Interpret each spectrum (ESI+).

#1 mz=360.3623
91.0542 72 C7H7+
119.0856 8 C9H11+
240.2680 2
268.3000 44 C18H38N+ (C7H8 lost)
360.3626 100 C25H46N+ precursor
Interpretation: Composition C25H46N+; not identified further. Class: Benzene and substituted derivatives. Confidence 1.00. Retention 431 s.

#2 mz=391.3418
83.0856 3
85.1013 19 C6H13+
89.0598 100
97.1013 3
107.0703 6 C4H11O3+
133.0859 33
149.0235 3
151.0964 6 C6H15O4+
177.1122 6
195.1228 18 C8H19O5+
391.3418 7 C22H47O5+ precursor
Interpretation: Composition C22H47O5+; not identified further. Class: Organooxygen compounds. Confidence 1.00. Retention 440 s.

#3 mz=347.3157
85.1013 17 C6H13+
89.0598 100
97.1012 3
107.0705 6 C4H11O3+
133.0859 16
151.0963 25 C6H15O4+
Interpretation: Composition C20H43O4+; not identified further. Class: Organooxygen compounds. Confidence 1.00. Retention 442 s.

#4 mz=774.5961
85.1011 16 C6H13+
87.0441 9 C4H7O2+
89.0598 100 C4H9O2+
97.1013 5 C7H13+
109.8689 3
117.0907 6 C6H13O2+
133.0858 43 C6H13O3+
177.1115 11 C8H17O4+
180.2254 3
190.9360 3
306.9593 4
392.1815 3
757.5725 4
Interpretation: Ion C39H84NO13+, likely [M+NH4]+ of C39H80O13; structure open. Class: Organooxygen compounds. Confidence 0.97. Retention 447 s.
Structure candidates for C39H80O13 [M+NH4]+, most likely first: CCCCCCCCCCCCCCCOCCOCCOCCOCCOCCOCCOCCOCCOCCOCCOCCOCCO, p=0.49 | none of these, p=0.51

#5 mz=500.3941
79.0542 5 C6H7+
81.0699 8 C6H9+
83.0857 8 C6H11+
85.1014 5 C6H13+
93.0701 6 C7H9+
95.0494 6 C6H7O+
95.0857 7 C7H11+
97.1013 20 C7H13+
107.0853 21 C8H11+
109.1011 7 C8H13+
124.1120 9 C8H14N+
125.0960 20 C8H13O+
135.0803 15 C9H11O+
135.1169 5 C10H15+
142.1226 13 C8H16NO+
152.1067 7 C9H14NO+
153.0911 12 C9H13O2+
170.1175 100 C9H16NO2+
189.1112 7 C9H17O4+
266.7882 5
313.2739 21 C19H37O3+
482.3821 37
Interpretation: Ion C28H54NO6+, likely [M+H]+ of C28H53NO6; structure open. Class: Glycerolipids. Confidence 0.98. Retention 448 s.

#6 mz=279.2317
79.0544 21 C6H7+
81.0700 90 C6H9+
93.0699 31 C7H9+
95.0855 100 C7H11+
97.0648 10 C6H9O+
97.1011 9 C7H13+
107.0856 31 C8H11+
109.1013 76 C8H13+
119.0855 14 C9H11+
121.1010 30 C9H13+
123.1169 21 C9H15+
125.0964 16 C8H13O+
127.1121 18 C8H15O+
131.0858 13 C10H11+
135.1167 30 C10H15+
137.0966 9 C9H13O+
147.1171 13 C11H15+
149.1326 12 C11H17+
159.1169 10
169.1222 21 C10H17O2+
261.2203 18 C18H29O+ (H2O lost)
279.2320 72 C18H31O2+ precursor
Interpretation: Composition C18H31O2+; not identified further. Class: Fatty Acyls. Confidence 1.00. Retention 449 s.

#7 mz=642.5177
83.0855 3 C6H11+
85.1013 18 C6H13+
87.0440 8 C4H7O2+
89.0597 100 C4H9O2+
97.1012 8 C7H13+
111.1169 3 C8H15+
117.0907 6 C6H13O2+
121.9579 2
133.0859 38 C6H13O3+
177.1123 10 C8H17O4+
239.1507 2
299.2968 4
355.0197 3
436.7416 2
625.4829 5
Interpretation: Level 3: related to the [M+NH4]+ ion of Polidocanol, CCCCCCCCCCCCOCCOCCOCCOCCOCCOCCOCCOCCOCCO, with +C3H6 (+42.0470 Da). Formula C33H68O10, [M+NH4]+. The scaffold is a hypothesis. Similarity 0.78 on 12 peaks. Retention 452 s.

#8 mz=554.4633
83.0857 4 C6H11+
85.1013 18 C6H13+
87.0442 5 C4H7O2+
89.0598 100
97.1012 5 C7H13+
111.1167 2 C8H15+
117.0910 2 C6H13O2+
133.0859 36
177.1120 9
327.2018 5 C14H31O8+
537.4362 7 C29H61O8+ (NH3 lost)
Interpretation: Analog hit: Polidocanol | CCCCCCCCCCCCOCCOCCOCCOCCOCCOCCOCCOCCOCCO | [M+NH4]+ | delta -46.0055 | -CH2O2. Formula C29H60O8, [M+NH4]+. The formula is firmer than the structure. Retention 455 s.

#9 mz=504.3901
81.0700 13 C6H9+
83.0857 72 C6H11+
85.1012 10 C6H13+
93.0700 5 C7H9+
95.0854 24 C7H11+
109.1012 12 C8H13+
111.0806 50 C7H11O+
123.1168 6 C9H15+
129.0906 14 C7H13O2+
139.0758 6 C8H11O2+
157.0864 33 C8H13O3+
175.0966 52 C8H15O4+
213.1120 100 C11H17O4+
231.1231 38 C11H19O5+
313.2742 61 C19H37O3+
344.9505 6
469.3525 86 C27H49O6+ (H2O + NH3 lost)
Interpretation: Ion C27H54NO7+, likely [M+NH4]+ of C27H50O7; structure open. Class: Glycerolipids. Confidence 0.98. Retention 455 s.

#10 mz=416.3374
79.0546 3
81.0699 14 C6H9+
83.0490 3
83.0858 9 C6H11+
85.0648 3
85.1013 19 C6H13+
95.0855 26 C7H11+
97.0648 80 C6H9O+
97.1012 6 C7H13+
109.1013 15 C8H13+
111.1167 2
113.0598 3
115.0755 9 C6H11O2+
119.0855 4
120.0889 2
123.1166 7 C9H15+
125.0597 100 C7H9O2+
137.1325 3
143.0703 77 C7H11O3+
239.2370 16 C16H31O+
381.2993 9 C23H41O4+ (H2O + NH3 lost)
399.3109 11 C23H43O5+ (NH3 lost)
Interpretation: Composition C23H46NO5+; not identified further. Class: Fatty Acyls. Confidence 1.00. Retention 460 s.

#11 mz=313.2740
81.0700 14 C6H9+
83.0857 13 C6H11+
85.1014 22 C6H13+
89.0598 4
95.0855 29 C7H11+
97.1015 8 C7H13+
109.1012 12 C8H13+
122.0246 3
234.2030 4
239.8398 3
257.2480 5 C16H33O2+ (C3H4O lost)
313.2738 100 C19H37O3+ precursor
Interpretation: Composition C19H37O3+; not identified further. Class: Glycerolipids. Confidence 1.00. Retention 463 s.

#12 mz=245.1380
81.0698 13 C6H9+
81.9130 5
83.0857 25 C6H11+
93.0696 5 C7H9+
97.1012 88 C7H13+
107.0854 23 C8H11+
125.0961 100 C8H13O+
126.1462 5
135.0798 7 C9H11O+
171.1018 15 C9H15O3+ (C3H6O2 lost)
189.1117 67 C9H17O4+ (C3H4O lost)
245.1373 35 C12H21O5+ precursor
Interpretation: Composition C12H21O5+; not identified further. Confidence 0.99. Retention 463 s.

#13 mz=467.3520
81.0700 15 C6H9+
95.0855 100 C7H11+
109.1015 37 C8H13+
119.0854 17 C9H11+
121.1012 23 C9H13+
133.1010 20 C10H13+
135.1169 15 C10H15+
145.1016 14 C11H13+
147.1166 23 C11H15+
151.1116 21 C10H15O+
159.1169 25 C12H15+
161.1324 16 C12H17+
173.1326 18 C13H17+
175.1483 77 C13H19+
187.1478 54 C14H19+
189.1636 25 C14H21+
199.1485 19 C15H19+
201.1631 45 C15H21+
215.1792 16 C16H23+
269.2253 34
407.3315 22 C29H43O+ (C2H4O2 lost)
467.3495 27 C31H47O3+ precursor
Interpretation: Level 3: related to the [M+H-H2O]+ ion of methyl betulonate, C=C(C)C1CCC2(C(=O)OC)CCC3(C)C(CCC4C5(C)CCC(=O)C(C)(C)C5CCC43C)C12, with +O (+15.9949 Da). Ion formula C31H47O3+. Suggests an extra oxygen (hydroxylated or oxidized form). The formula is firmer than the structure. Retention 473 s.

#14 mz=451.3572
81.0700 36 C6H9+
95.0855 67 C7H11+
107.0855 34 C8H11+
109.1011 47 C8H13+
119.0856 30 C9H11+
121.1011 44 C9H13+
123.1166 22 C9H15+
133.1012 35 C10H13+
145.1012 27 C11H13+
147.1168 31 C11H15+
159.1168 23 C12H15+
175.1479 40 C13H19+
187.1481 70 C14H19+
189.1634 31 C14H21+
201.1637 100 C15H21+
203.1793 40 C15H23+
213.1644 24 C16H21+
215.1804 30 C16H23+
239.1792 29 C18H23+
241.1946 25 C18H25+
391.3354 71 C29H43+ (C2H4O2 lost)
451.3535 71 C31H47O2+ precursor
Interpretation: [M+H-H2O]+, C31H48O3, C=C(C)C1CCC2(C(=O)OC)CCC3(C)C(CCC4C5(C)CCC(=O)C(C)(C)C5CCC43C)C12, methyl betulonate [level 2]. Class: Lipids and lipid-like molecules / Prenol lipids. Retention 478 s.

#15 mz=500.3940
79.0544 8 C6H7+
81.0701 43 C6H9+
95.0853 7 C7H11+
97.0648 6 C6H9O+
99.0441 6 C5H7O2+
101.0597 24 C5H9O2+
119.0856 6 C9H11+
121.1012 10 C9H13+
125.0597 7 C7H9O2+
129.0543 8 C6H9O3+
131.0857 7 C10H11+
139.0752 5 C8H11O2+
145.1013 7 C11H13+
149.0960 29 C10H13O+
163.1116 23 C11H15O+
167.1067 62 C10H15O2+
173.0959 6 C12H13O+
181.1224 8 C11H17O2+
191.1066 30 C12H15O2+
209.1172 100 C12H17O3+
227.1281 9 C12H19O4+
465.3581 31 C28H49O5+ (H2O + NH3 lost)
Interpretation: Composition C28H54NO6+; not identified further. Confidence 1.00. Retention 479 s.

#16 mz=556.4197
79.0543 6 C6H7+
81.0700 10 C6H9+
83.0855 10 C6H11+
85.1011 5 C6H13+
93.0698 10 C7H9+
95.0855 24 C7H11+
97.1012 5 C7H13+
107.0854 11 C8H11+
109.1011 10 C8H13+
119.0854 9 C9H11+
121.0645 6 C8H9O+
121.1012 10 C9H13+
135.1167 43 C10H15+
145.1008 20 C11H13+
163.1117 73 C11H15O+
181.1219 12 C11H17O2+
227.1277 100 C12H19O4+
283.1542 34 C15H23O5+
313.2735 95 C19H37O3+
313.3096 5 C20H41O2+
371.7708 4
521.3835 100 C31H53O6+ (H2O + NH3 lost)
Interpretation: Ion C31H58NO7+, likely [M+NH4]+ of C31H54O7; structure open. Class: Glycerolipids. Confidence 0.98. Retention 483 s.

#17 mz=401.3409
81.0701 28 C6H9+
83.0855 6 C6H11+
93.0697 7 C7H9+
95.0856 23 C7H11+
107.0853 9 C8H11+
109.1014 9 C8H13+
119.0853 6 C9H11+
121.1011 6 C9H13+
123.1170 7 C9H15+
133.1010 8 C10H13+
135.1168 10 C10H15+
147.1165 6 C11H15+
149.1319 8 C11H17+
151.1113 6 C10H15O+
157.1006 6 C12H13+
159.1166 11 C12H15+
161.1323 6 C12H17+
175.1124 8 C12H15O+
291.2679 69 C20H35O+
365.3208 9 C27H41+ (2 H2O lost)
383.3312 12 C27H43O+ (H2O lost)
401.3416 100 C27H45O2+ precursor
Interpretation: Composition C27H45O2+; not identified further. Class: Steroids and steroid derivatives. Confidence 1.00. Retention 484 s.

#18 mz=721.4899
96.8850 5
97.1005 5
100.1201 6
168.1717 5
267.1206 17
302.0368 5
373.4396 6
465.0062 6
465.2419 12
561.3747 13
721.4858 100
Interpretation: No annotation. Retention 488 s.

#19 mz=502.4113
81.0702 12 C6H9+
83.0856 16 C6H11+
85.1013 9 C6H13+
95.0855 23 C7H11+
97.1011 7 C7H13+
109.1013 71 C8H13+
111.0802 10 C7H11O+
136.8414 6
137.0963 7 C9H13O+
155.1066 14 C9H15O2+
172.8305 6
173.1175 28 C9H17O3+
229.1432 72 C12H21O4+
313.2736 88 C19H37O3+
339.1800 6
402.7227 6
467.3727 100 C28H51O5+ (H2O + NH3 lost)
Interpretation: Ion formula probably C28H56NO6+. Retention 489 s.

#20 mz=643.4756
79.0545 12 C6H7+
81.0701 20 C6H9+
83.0858 24 C6H11+
85.1012 8 C6H13+
95.0856 16 C7H11+
97.1012 64 C7H13+
107.0856 23 C8H11+
109.1012 13 C8H13+
125.0961 100 C8H13O+
143.1066 10 C8H15O2+
153.0913 15 C9H13O2+
171.1013 17 C9H15O3+
189.1120 65 C9H17O4+
227.1283 44 C12H19O4+
245.1387 7 C12H21O5+
313.2738 19 C19H37O3+
317.1728 15
369.2262 30 C20H33O6+
387.2402 19
455.3716 12 C27H51O5+
483.3675 24 C28H51O6+
625.4682 19 C36H65O8+ (H2O lost)
Interpretation: Ion C36H67O9+, likely [M+H]+ of C36H66O9; structure open. Confidence 0.98. Retention 491 s.

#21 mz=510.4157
79.0544 7 C6H7+
81.0701 11 C6H9+
83.0493 6 C5H7O+
85.0649 39 C5H9O+
93.0696 7 C7H9+
95.0854 12 C7H11+
99.0440 100 C5H7O2+
101.0596 39 C5H9O2+
105.0697 25 C8H9+
109.0645 6 C7H9O+
113.0596 40 C6H9O2+
119.0854 14 C9H11+
125.0599 8 C7H9O2+
129.0545 15 C6H9O3+
133.1011 61 C10H13+
147.1166 32 C11H15+
151.1117 14 C10H15O+
157.1012 18 C12H13+
165.1279 16 C11H17O+
175.1118 62 C12H15O+
193.1220 80 C12H17O2+
211.1329 75 C12H19O3+
Interpretation: Composition C30H56NO5+; not identified further. Confidence 0.98. Retention 498 s.

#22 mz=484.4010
79.0541 6 C6H7+
81.0701 9 C6H9+
83.0856 5 C6H11+
85.0649 19 C5H9O+
91.0543 6 C7H7+
95.0856 9 C7H11+
99.0440 100 C5H7O2+
101.0597 24 C5H9O2+
105.0696 12 C8H9+
107.0856 7 C8H11+
113.0598 21 C6H9O2+
115.0755 17 C6H11O2+
133.1010 34 C10H13+
147.1170 8 C11H15+
157.1013 9 C12H13+
165.1277 13 C11H17O+
175.1117 35 C12H15O+
193.1225 43 C12H17O2+
211.1328 82 C12H19O3+
476.8876 6
Interpretation: Ion C28H54NO5+, likely [M+NH4]+ of C28H50O5; structure open. Confidence 0.94. Retention 499 s.

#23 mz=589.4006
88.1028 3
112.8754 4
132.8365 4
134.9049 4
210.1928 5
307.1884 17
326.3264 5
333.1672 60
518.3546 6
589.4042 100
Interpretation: Not annotated. Retention 502 s.

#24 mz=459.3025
95.0491 6
147.1168 2
235.0520 100 C12H12O3P+
291.1146 94 C16H20O3P+
347.1773 99 C20H28O3P+
403.2400 14 C24H36O3P+ (C4H8 lost)
Interpretation: Ion C28H44O3P+, likely [M+H]+ of C28H43O3P; structure open. Class: Benzene and substituted derivatives. Confidence 0.90. Retention 503 s.
Structure candidates for C28H43O3P [M+H]+, most likely first: bis(2,4-ditert-butylphenyl) hydrogen phosphite, CC(C)(C)c1ccc(OP(O)Oc2ccc(C(C)(C)C)cc2C(C)(C)C)c(C(C)(C)C)c1, p=0.49 | bis(3,5-ditert-butylphenyl) hydrogen phosphite, CC(C)(C)c1cc(OP(O)Oc2cc(C(C)(C)C)cc(C(C)(C)C)c2)cc(C(C)(C)C)c1, p=0.03 | bis(3,4-ditert-butylphenyl) hydrogen phosphite, CC(C)(C)c1ccc(OP(O)Oc2ccc(C(C)(C)C)c(C(C)(C)C)c2)cc1C(C)(C)C, p=0.03 | none of these, p=0.45

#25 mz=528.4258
79.0544 4 C6H7+
81.0701 26 C6H9+
83.0494 4 C5H7O+
95.0856 6 C7H11+
97.0649 4 C6H9O+
101.0596 11 C5H9O2+
107.0855 6 C8H11+
109.1012 10 C8H13+
119.0859 4 C9H11+
121.1012 4 C9H13+
129.0546 8 C6H9O3+
131.0855 5 C10H11+
145.1014 6 C11H13+
149.0961 22 C10H13O+
163.1117 19 C11H15O+
167.1068 44 C10H15O2+
181.1222 6 C11H17O2+
191.1067 30 C12H15O2+
209.1173 100 C12H17O3+
227.1284 12 C12H19O4+
493.3886 48 C30H53O5+ (H2O + NH3 lost)
511.3993 4 C30H55O6+ (NH3 lost)
Interpretation: Ion C30H58NO6+, likely [M+NH4]+ of C30H54O6; structure open. Confidence 0.95. Retention 505 s.

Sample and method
Source given for the study: Homo sapiens
Mass spectrometer: Q Exactive
Material: surface swab
Extract: ethanol
Setting: house
Title: Homechem LCMS data
